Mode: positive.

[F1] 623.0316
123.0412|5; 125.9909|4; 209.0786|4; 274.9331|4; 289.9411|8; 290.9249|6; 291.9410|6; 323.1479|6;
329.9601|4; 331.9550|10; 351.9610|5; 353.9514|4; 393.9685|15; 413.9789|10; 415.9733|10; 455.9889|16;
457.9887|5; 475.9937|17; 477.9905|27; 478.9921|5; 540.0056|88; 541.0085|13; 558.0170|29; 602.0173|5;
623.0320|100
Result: Not annotated. Retention 5.4 min.

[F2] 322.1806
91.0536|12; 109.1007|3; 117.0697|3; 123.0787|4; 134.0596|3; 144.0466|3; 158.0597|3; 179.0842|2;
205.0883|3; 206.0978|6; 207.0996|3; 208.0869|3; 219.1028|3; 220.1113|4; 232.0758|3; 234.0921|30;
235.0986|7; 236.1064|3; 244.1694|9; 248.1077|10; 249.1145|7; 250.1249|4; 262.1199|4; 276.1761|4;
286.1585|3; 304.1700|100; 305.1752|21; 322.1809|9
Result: Composition C21H24NO2+; not identified further. Retention 5.4 min.
Fragment ions: 91.0536 = C7H7+; 234.0921 = C16H12NO+ (loss of C5H12O); 248.1077 = C17H14NO+ (loss of C4H10O); 276.1761 = C20H22N+ (loss of CH2O2); 304.1700 = C21H22NO+ (loss of H2O); 322.1809 = precursor

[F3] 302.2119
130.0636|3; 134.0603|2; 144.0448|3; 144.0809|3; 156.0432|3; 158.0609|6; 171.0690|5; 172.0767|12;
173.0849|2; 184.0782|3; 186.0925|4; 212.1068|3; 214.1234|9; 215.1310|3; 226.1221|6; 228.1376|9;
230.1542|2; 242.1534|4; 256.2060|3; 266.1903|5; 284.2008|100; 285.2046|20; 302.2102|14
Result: C19H28NO2+; most likely C19H27NO2 as [M+H]+. No structure assigned. Retention 5.8 min.
Fragment ions: 158.0609 = C10H8NO+; 172.0767 = C11H10NO+; 214.1234 = C14H16NO+ (loss of C5H12O); 228.1376 = C15H18NO+ (loss of C4H10O); 242.1534 = C16H20NO+ (loss of C3H8O); 266.1903 = C19H24N+ (loss of 2 H2O); 284.2008 = C19H26NO+ (loss of H2O); 302.2102 = precursor

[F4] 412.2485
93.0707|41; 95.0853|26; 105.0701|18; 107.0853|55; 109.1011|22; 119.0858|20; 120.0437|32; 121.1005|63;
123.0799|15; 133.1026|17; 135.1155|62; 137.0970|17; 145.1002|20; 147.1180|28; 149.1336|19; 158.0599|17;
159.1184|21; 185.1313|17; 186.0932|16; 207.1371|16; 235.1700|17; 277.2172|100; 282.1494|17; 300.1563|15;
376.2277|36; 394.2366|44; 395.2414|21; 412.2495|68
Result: Composition C25H34NO4+; not identified further. Retention 5.4 min.
Fragment ions: 93.0707 = C7H9+; 95.0853 = C7H11+; 105.0701 = C8H9+; 107.0853 = C8H11+; 109.1011 = C8H13+; 119.0858 = C9H11+; 120.0437 = C7H6NO+; 121.1005 = C9H13+; 137.0970 = C9H13O+; 158.0599 = C10H8NO+; 207.1371 = C13H19O2+; 235.1700 = C15H23O2+; 277.2172 = C18H29O2+; 282.1494 = C18H20NO2+; 376.2277 = C25H30NO2+ (loss of 2 H2O); 394.2366 = C25H32NO3+ (loss of H2O); 412.2495 = precursor

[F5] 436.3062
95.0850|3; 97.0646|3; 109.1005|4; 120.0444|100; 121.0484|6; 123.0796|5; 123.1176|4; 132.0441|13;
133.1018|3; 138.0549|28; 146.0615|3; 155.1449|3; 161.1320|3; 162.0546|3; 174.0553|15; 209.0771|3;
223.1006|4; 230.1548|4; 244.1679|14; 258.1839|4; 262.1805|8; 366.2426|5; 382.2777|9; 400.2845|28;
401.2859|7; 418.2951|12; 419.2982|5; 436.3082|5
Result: Composition C25H42NO5+; not identified further. Retention 5.5 min.
Fragment ions: 109.1005 = C8H13+; 120.0444 = C7H6NO+; 132.0441 = C8H6NO+; 138.0549 = C7H8NO2+; 174.0553 = C10H8NO2+; 230.1548 = C15H20NO+; 262.1805 = C16H24NO2+; 366.2426 = C24H32NO2+ (loss of CH10O3); 400.2845 = C25H38NO3+ (loss of 2 H2O); 418.2951 = C25H40NO4+ (loss of H2O); 436.3082 = precursor

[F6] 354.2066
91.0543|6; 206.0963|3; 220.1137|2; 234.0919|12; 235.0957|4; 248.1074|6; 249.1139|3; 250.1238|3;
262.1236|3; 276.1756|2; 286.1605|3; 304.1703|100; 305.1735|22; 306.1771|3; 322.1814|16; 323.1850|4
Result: Composition C22H28NO3+; not identified further. Retention 5.4 min.
Fragment ions: 91.0543 = C7H7+; 304.1703 = C21H22NO+ (loss of CH6O2); 322.1814 = C21H24NO2+ (loss of CH4O)

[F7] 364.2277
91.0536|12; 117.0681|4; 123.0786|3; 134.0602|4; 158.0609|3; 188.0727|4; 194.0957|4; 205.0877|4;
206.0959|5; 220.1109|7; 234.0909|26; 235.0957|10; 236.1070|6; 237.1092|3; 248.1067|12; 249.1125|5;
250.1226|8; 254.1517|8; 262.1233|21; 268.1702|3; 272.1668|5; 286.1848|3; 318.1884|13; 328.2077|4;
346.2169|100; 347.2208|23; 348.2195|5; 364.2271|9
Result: C24H30NO2+; most likely C24H29NO2 as [M+H]+. No structure assigned. Retention 5.8 min.
Fragment ions: 91.0536 = C7H7+; 194.0957 = C14H12N+; 206.0959 = C15H12N+; 234.0909 = C16H12NO+; 236.1070 = C16H14NO+; 248.1067 = C17H14NO+; 250.1226 = C17H16NO+; 262.1233 = C18H16NO+; 328.2077 = C24H26N+ (loss of 2 H2O); 346.2169 = C24H28NO+ (loss of H2O); 364.2271 = precursor

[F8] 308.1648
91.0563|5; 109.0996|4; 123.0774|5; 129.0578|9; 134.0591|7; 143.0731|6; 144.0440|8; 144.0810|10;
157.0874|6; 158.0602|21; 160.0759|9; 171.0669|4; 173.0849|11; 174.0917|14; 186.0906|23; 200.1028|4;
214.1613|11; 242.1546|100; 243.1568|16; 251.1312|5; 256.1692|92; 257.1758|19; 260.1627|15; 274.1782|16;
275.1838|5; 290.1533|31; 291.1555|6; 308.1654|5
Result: C20H22NO2+; most likely C20H21NO2 as [M+H]+. No structure assigned. Retention 5.5 min.
Fragment ions: 144.0440 = C9H6NO+; 144.0810 = C10H10N+; 158.0602 = C10H8NO+; 160.0759 = C10H10NO+; 174.0917 = C11H12NO+; 186.0906 = C12H12NO+; 242.1546 = C16H20NO+ (loss of C4H2O); 290.1533 = C20H20NO+ (loss of H2O); 308.1654 = precursor

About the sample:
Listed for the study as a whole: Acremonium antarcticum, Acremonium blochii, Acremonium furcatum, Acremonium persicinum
Acquired on: impact HD
Preparation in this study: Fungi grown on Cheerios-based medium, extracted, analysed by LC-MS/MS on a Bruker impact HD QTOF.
Method: LC-MS/MS, Bruker impact HD
Medium: Cheerios-based medium
Data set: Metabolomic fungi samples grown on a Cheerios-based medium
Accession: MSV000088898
